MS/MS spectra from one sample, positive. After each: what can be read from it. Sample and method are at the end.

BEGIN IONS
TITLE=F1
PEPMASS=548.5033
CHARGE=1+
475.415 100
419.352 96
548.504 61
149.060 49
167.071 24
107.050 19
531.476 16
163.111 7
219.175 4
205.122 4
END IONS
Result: Ion formula C35H66NO3+; adduct and structure open. Likely class: Fatty Acyls. Retention time: 8.2 min.
Annotated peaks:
  m/z 548.504 C35H66NO3+ precursor
  m/z 531.476 C35H63O3+ (NH3 lost)
  m/z 475.415 C31H55O3+ (C4H11N lost)
  m/z 419.352 C27H47O3+ (C8H19N lost)
  m/z 219.175 C15H23O+
  m/z 167.071 C9H11O3+
  m/z 163.111 C11H15O+
  m/z 149.060 C9H9O2+
  m/z 107.050 C7H7O+

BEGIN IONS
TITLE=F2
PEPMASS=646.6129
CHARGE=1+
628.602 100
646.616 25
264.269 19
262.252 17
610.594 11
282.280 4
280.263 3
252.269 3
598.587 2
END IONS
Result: Ion formula C42H80NO3+; adduct and structure open. Retention time: 8.2 min.
Annotated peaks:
  m/z 646.616 C42H80NO3+ precursor
  m/z 628.602 C42H78NO2+ (H2O lost)
  m/z 610.594 C42H76NO+ (2 H2O lost)
  m/z 282.280 C18H36NO+
  m/z 264.269 C18H34N+
  m/z 262.252 C18H32N+

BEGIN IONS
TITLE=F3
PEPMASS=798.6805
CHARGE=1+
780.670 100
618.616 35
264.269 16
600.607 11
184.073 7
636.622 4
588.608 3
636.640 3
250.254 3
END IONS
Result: C47H92NO8+; most likely C47H91NO8 as [M+H]+. No structure assigned. Retention time: 8.2 min.
Annotated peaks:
  m/z 780.670 C47H90NO7+ (H2O lost)
  m/z 618.616 C41H80NO2+ (C6H12O6 lost)
  m/z 600.607 C41H78NO+ (C6H14O7 lost)
  m/z 264.269 C18H34N+

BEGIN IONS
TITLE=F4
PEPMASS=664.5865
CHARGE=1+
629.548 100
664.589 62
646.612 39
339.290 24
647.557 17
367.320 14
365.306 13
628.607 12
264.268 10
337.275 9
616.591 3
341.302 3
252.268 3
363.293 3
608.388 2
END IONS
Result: Lipid: DG 38:3 (C41H74O5, [M+NH4]+). Retention time: 8.3 min.
Annotated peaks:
  m/z 664.589 C41H78NO5+ precursor
  m/z 629.548 C41H73O4+ (H2O + NH3 lost)
  m/z 367.320 C23H43O3+
  m/z 365.306 C23H41O3+
  m/z 339.290 C21H39O3+
  m/z 337.275 C21H37O3+
  m/z 264.268 C18H34N+

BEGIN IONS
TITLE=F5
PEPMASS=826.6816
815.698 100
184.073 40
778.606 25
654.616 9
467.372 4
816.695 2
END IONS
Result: No confident match or formula. Retention time: 8.5 min.

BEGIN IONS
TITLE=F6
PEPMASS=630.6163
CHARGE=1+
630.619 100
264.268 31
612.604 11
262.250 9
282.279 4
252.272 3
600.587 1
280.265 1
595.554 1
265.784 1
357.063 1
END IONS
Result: Precursor ion composition C42H80NO2+; no structure assigned. Retention time: 8.6 min.
Annotated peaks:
  m/z 630.619 C42H80NO2+ precursor
  m/z 282.279 C18H36NO+
  m/z 280.265 C18H34NO+
  m/z 264.268 C18H34N+

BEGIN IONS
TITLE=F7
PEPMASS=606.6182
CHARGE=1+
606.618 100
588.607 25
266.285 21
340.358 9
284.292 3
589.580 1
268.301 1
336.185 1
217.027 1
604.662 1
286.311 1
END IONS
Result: Ion formula C40H80NO2+; adduct and structure open. Retention time: 8.7 min.
Annotated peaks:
  m/z 606.618 C40H80NO2+ precursor
  m/z 588.607 C40H78NO+ (H2O lost)
  m/z 340.358 C22H46NO+
  m/z 266.285 C18H36N+

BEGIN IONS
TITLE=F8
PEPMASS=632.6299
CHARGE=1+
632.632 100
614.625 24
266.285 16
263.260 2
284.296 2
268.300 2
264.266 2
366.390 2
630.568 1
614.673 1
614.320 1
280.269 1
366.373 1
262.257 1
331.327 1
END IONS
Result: Ion formula C42H82NO2+; adduct and structure open. Retention time: 8.7 min.
Possible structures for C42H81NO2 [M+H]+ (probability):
  N-[(E,2S,3R)-3-hydroxyoctadec-4-en-2-yl]tetracos-15-enamide, CCCCCCCCC=CCCCCCCCCCCCCCC(=O)NC(C)C(O)C=CCCCCCCCCCCCCC (0.30)
  CCCCCCCCC=CCCCCCCCCCCCCCC(=O)NCCC(O)C=CCCCCCCCCCCCCC (in silico) (0.03)
  N-[(E,2R)-1-hydroxyoctadec-4-en-2-yl]tetracos-15-enamide, CCCCCCCCC=CCCCCCCCCCCCCCC(=O)NC(CO)CC=CCCCCCCCCCCCCC (0.03)
  none of these (0.64)
Annotated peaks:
  m/z 632.632 C42H82NO2+ precursor
  m/z 614.625 C42H80NO+ (H2O lost)
  m/z 284.296 C18H38NO+
  m/z 268.300 C18H38N+
  m/z 266.285 C18H36N+

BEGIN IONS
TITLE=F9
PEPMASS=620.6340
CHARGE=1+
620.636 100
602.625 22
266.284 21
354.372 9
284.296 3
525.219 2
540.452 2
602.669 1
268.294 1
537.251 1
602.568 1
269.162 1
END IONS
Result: Ion formula C41H82NO2+; adduct and structure open. Likely class: Sphingolipids. Retention time: 8.9 min.
Annotated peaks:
  m/z 620.636 C41H82NO2+ precursor
  m/z 602.625 C41H80NO+ (H2O lost)
  m/z 354.372 C23H48NO+
  m/z 284.296 C18H38NO+
  m/z 266.284 C18H36N+

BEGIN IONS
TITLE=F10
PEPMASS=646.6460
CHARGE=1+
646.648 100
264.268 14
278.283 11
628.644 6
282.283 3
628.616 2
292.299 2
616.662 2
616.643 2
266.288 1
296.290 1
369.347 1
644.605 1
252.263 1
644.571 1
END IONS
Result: Ion formula C43H84NO2+; adduct and structure open. Likely class: Sphingolipids. Retention time: 9.1 min.
Annotated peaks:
  m/z 646.648 C43H84NO2+ precursor
  m/z 628.644 C43H82NO+ (H2O lost)
  m/z 628.616 C43H80O2+•
  m/z 616.643 C42H82NO+ (CH2O lost)
  m/z 292.299 C20H38N+
  m/z 278.283 C19H36N+
  m/z 264.268 C18H34N+

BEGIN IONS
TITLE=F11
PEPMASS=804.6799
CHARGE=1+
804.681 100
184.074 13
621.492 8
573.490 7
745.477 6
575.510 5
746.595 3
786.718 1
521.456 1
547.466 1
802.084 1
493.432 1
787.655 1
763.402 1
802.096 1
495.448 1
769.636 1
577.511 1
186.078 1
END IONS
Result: [M+H]+ of PC O-38:0, C46H94NO7P (rule-based lipid annotation). Only the total of carbons and double bonds is known. Retention time: 9.1 min.
Annotated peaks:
  m/z 804.681 C46H95NO7P+ precursor
  m/z 787.655 C46H92O7P+ (NH3 lost)
  m/z 184.074 C5H15NO4P+

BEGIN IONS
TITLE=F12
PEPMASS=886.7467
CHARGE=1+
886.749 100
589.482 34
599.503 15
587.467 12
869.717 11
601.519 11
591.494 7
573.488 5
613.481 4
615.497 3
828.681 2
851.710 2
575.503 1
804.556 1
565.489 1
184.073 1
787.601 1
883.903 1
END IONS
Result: Ion formula C55H100NO7+; adduct and structure open. Likely class: Glycerolipids. Retention time: 9.2 min.
Annotated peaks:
  m/z 886.749 C55H100NO7+ precursor
  m/z 851.710 C55H95O6+ (H2O + NH3 lost)
  m/z 615.497 C39H67O5+
  m/z 613.481 C39H65O5+
  m/z 601.519 C39H69O4+
  m/z 599.503 C39H67O4+
  m/z 589.482 C37H65O5+
  m/z 587.467 C37H63O5+
  m/z 573.488 C37H65O4+

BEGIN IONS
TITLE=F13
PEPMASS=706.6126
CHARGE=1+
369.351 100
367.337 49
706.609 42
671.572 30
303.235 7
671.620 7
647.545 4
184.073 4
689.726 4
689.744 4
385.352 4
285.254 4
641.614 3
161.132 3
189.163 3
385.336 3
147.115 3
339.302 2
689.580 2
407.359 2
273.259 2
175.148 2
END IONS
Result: Lipid CE 20:4;O (C47H76O3, [M+NH4]+); chains and positions are not fixed. Retention time: 9.3 min.
Annotated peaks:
  m/z 706.609 C47H80NO3+ precursor
  m/z 647.545 C44H71O3+ (C3H9N lost)
  m/z 369.351 C27H45+
  m/z 367.337 C27H43+

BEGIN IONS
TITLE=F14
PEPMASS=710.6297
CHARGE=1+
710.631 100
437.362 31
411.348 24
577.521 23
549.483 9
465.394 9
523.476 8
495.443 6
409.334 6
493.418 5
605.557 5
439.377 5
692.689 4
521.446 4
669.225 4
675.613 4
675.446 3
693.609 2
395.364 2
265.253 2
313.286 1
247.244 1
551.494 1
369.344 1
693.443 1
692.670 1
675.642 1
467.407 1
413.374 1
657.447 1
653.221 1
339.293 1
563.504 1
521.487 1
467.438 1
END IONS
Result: triacylglycerol; TG 40:1; C43H80O6; [M+NH4]+. Retention time: 9.3 min.
Annotated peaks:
  m/z 710.631 C43H84NO6+ precursor
  m/z 675.613 C43H81NO4+•
  m/z 605.557 C42H71NO+•
  m/z 577.521 C37H69O4+ (C6H15NO2 lost)
  m/z 523.476 C33H63O4+ (C10H21NO2 lost)
  m/z 521.446 C32H59NO4+•
  m/z 495.443 C31H59O4+
  m/z 465.394 C29H53O4+
  m/z 439.377 C27H51O4+
  m/z 437.362 C27H49O4+
  m/z 411.348 C25H47O4+
  m/z 409.334 C25H45O4+
  m/z 265.253 C18H33O+
  m/z 247.244 C18H31+

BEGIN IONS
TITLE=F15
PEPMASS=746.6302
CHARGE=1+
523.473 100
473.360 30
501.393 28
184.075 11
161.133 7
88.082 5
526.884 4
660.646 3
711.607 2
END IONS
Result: C46H84NO6+; most likely C46H80O6 as [M+NH4]+. No structure assigned. Likely class: Glycerolipids. Retention time: 9.3 min.
Possible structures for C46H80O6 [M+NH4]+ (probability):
  CCCCCCCCCCCCCCCC(=O)OCC(COC(=O)CCCCCCCCCCCCC)OC(=O)C(C)c1ccc(CC(C)C)cc1 (in silico) (0.15)
  CCCCCCCCCCCCCCCC(=O)OCC(COC(=O)C(C)c1ccc(CC(C)C)cc1)OC(=O)CCCCCCCCCCCCC (in silico) (0.04)
  none of these (0.81)
Annotated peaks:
  m/z 523.473 C33H63O4+
  m/z 501.393 C32H53O4+
  m/z 473.360 C30H49O4+
  m/z 184.075 C12H10NO+
  m/z 161.133 C12H17+

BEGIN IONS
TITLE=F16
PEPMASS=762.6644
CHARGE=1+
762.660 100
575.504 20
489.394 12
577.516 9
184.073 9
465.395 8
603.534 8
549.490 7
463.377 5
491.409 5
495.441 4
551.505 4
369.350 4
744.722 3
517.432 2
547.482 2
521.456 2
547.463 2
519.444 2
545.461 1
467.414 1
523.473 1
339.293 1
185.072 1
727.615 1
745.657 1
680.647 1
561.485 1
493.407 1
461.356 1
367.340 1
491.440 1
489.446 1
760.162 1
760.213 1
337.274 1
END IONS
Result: Lipid: TG 44:3 (C47H84O6, [M+NH4]+). Retention time: 9.5 min.
Annotated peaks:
  m/z 762.660 C47H88NO6+ precursor
  m/z 603.534 C39H71O4+ (C8H17NO2 lost)
  m/z 575.504 C37H67O4+ (C10H21NO2 lost)
  m/z 551.505 C35H67O4+
  m/z 549.490 C35H65O4+
  m/z 545.461 C35H61O4+
  m/z 523.473 C33H63O4+
  m/z 521.456 C33H61O4+
  m/z 519.444 C33H59O4+
  m/z 495.441 C31H59O4+
  m/z 491.409 C31H55O4+
  m/z 489.394 C31H53O4+
  m/z 465.395 C29H53O4+
  m/z 463.377 C29H51O4+
  m/z 369.350 C27H45+

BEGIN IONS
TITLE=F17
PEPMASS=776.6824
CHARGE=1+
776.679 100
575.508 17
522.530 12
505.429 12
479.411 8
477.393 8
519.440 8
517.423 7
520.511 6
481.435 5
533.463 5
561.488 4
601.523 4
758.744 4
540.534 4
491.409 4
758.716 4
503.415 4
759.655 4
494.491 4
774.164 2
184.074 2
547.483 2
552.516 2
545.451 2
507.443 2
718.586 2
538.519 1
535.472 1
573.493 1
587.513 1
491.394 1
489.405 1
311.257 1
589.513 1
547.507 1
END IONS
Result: Ion formula C48H90NO6+; adduct and structure open. Likely class: Glycerolipids. Retention time: 9.5 min.
Annotated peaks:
  m/z 776.679 C48H90NO6+ precursor
  m/z 759.655 C48H87O6+ (NH3 lost)
  m/z 601.523 C39H69O4+ (C9H21NO2 lost)
  m/z 575.508 C37H67O4+
  m/z 561.488 C36H65O4+
  m/z 547.507 C36H67O3+
  m/z 540.534 C34H70NO3+
  m/z 538.519 C34H68NO3+
  m/z 535.472 C34H63O4+
  m/z 520.511 C34H66NO2+
  m/z 519.440 C33H59O4+
  m/z 517.423 C33H57O4+
  m/z 507.443 C32H59O4+
  m/z 505.429 C32H57O4+
  m/z 494.491 C32H64NO2+
  m/z 491.409 C31H55O4+
  m/z 479.411 C30H55O4+
  m/z 477.393 C30H53O4+
  m/z 311.257 C19H35O3+
  m/z 184.074 C9H12O4+•

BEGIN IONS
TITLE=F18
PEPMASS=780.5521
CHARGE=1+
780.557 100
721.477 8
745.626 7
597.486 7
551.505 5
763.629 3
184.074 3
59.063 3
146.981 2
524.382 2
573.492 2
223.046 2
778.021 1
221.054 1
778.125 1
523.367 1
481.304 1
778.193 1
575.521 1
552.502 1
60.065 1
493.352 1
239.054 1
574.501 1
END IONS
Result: Lipid PC 36:5 (C44H78NO8P, [M+H]+); chains and positions are not fixed. Retention time: 9.6 min.
Annotated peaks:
  m/z 780.557 C44H79NO8P+ precursor
  m/z 721.477 C41H70O8P+ (C3H9N lost)
  m/z 573.492 C37H65O4+
  m/z 552.502 C34H66NO4+
  m/z 551.505 C35H67O4+
  m/z 184.074 C5H15NO4P+

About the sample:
Source: Homo sapiens
Sample: time: baseline; clinical group: no significant arthralgia, stayed on therapy; treatment: before aromatase inhibitor therapy; method: positive mode; material: serum
Title: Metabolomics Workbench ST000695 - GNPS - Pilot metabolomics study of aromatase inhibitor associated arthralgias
